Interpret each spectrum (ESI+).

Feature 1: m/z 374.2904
81.0700 ... 40 C6H9+ / 93.0699 ... 11 C7H9+ / 95.0855 ... 37 C7H11+ / 105.0699 ... 13 C8H9+ / 107.0856 ... 10 C8H11+ / 109.1012 ... 31 C8H13+ / 121.1013 ... 9 C9H13+ / 123.1168 ... 16 C9H15+ / 131.0857 ... 10 C10H11+ / 133.1010 ... 11 C10H13+ /
145.1015 ... 11 C11H13+ / 179.1070 ... 11 C11H15O2+ / 229.1949 ... 13 C17H25+ / 247.2057 ... 23 C17H27O+ / 257.1901 ... 18 C18H25O+ / 265.2160 ... 46 C17H29O2+ / 275.2002 ... 100 C18H27O2+ / 293.2108 ... 36 C18H29O3+ / 311.2213 ... 10 C18H31O4+ / 315.1615 ... 10 /
321.2421 ... 14 C20H33O3+ / 333.1719 ... 14
ID: C20H40NO5+; most likely C20H36O5 as [M+NH4]+. No structure assigned. It comes off at 713 s.

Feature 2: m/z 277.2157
79.0544 ... 63 C6H7+ / 81.0700 ... 37 C6H9+ / 83.0856 ... 9 C6H11+ / 91.0542 ... 17 C7H7+ / 93.0699 ... 100 C7H9+ / 95.0492 ... 6 C6H7O+ / 95.0855 ... 28 C7H11+ / 97.1012 ... 5 C7H13+ / 105.0698 ... 16 C8H9+ / 107.0855 ... 63 C8H11+ /
109.1012 ... 17 C8H13+ / 119.0854 ... 12 C9H11+ / 121.1012 ... 58 C9H13+ / 133.1012 ... 16 C10H13+ / 135.1168 ... 74 C10H15+ / 137.0597 ... 15 C8H9O2+ / 147.1169 ... 13 C11H15+ / 149.1325 ... 33 C11H17+ / 161.1325 ... 6 C12H17+ / 163.1479 ... 10 C12H19+ /
235.1685 ... 5 C15H23O2+ / 277.2158 ... 91 C18H29O2+ (precursor)
ID: Ion formula C18H29O2+; adduct and structure open. May be an in-source fragment. It comes off at 713 s.

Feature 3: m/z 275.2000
79.0544 ... 13 C6H7+ / 81.0701 ... 16 C6H9+ / 91.0542 ... 26 C7H7+ / 93.0699 ... 15 C7H9+ / 95.0856 ... 15 C7H11+ / 105.0699 ... 39 C8H9+ / 107.0855 ... 16 C8H11+ / 117.0698 ... 9 C9H9+ / 119.0855 ... 25 C9H11+ / 121.0648 ... 8 C8H9O+ /
121.1011 ... 9 C9H13+ / 131.0856 ... 16 C10H11+ / 133.1011 ... 29 C10H13+ / 145.1012 ... 20 C11H13+ / 147.1168 ... 24 C11H15+ / 159.1170 ... 12 C12H15+ / 161.1324 ... 8 C12H17+ / 163.1118 ... 9 C11H15O+ / 173.1323 ... 7 C13H17+ / 239.1797 ... 7 C18H23+ /
257.1897 ... 25 C18H25O+ / 275.2002 ... 100 C18H27O2+ (precursor)
ID: Ion formula C18H27O2+; adduct and structure open. Class: Fatty Acyls. It comes off at 714 s.

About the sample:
Species named by the depositors: Solanum lycopersicum
MS platform: Q Exactive
Extract: methanol-water (1:1)
Method: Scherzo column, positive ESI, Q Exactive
Study: Tomato Endophyte Positive Mode
Accession: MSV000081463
